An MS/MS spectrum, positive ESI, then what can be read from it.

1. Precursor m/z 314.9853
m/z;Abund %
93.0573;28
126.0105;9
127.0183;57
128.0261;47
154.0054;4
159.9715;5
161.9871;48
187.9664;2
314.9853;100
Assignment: Level 2: Triclocarban | C13H9Cl3N2O | [M+H]+ | O=C(Nc1ccc(Cl)cc1)Nc1ccc(Cl)c(Cl)c1. Belongs to Benzenoids / Benzene and substituted derivatives. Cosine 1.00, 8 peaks.
Annotated peaks: 93.0573: C6H7N+•; 126.0105: C6H5ClN+; 128.0261: C6H7ClN+; 154.0054: C7H5ClNO+; 159.9715: C6H4Cl2N+; 161.9871: C6H6Cl2N+; 187.9664: C7H4Cl2NO+; 314.9853: precursor
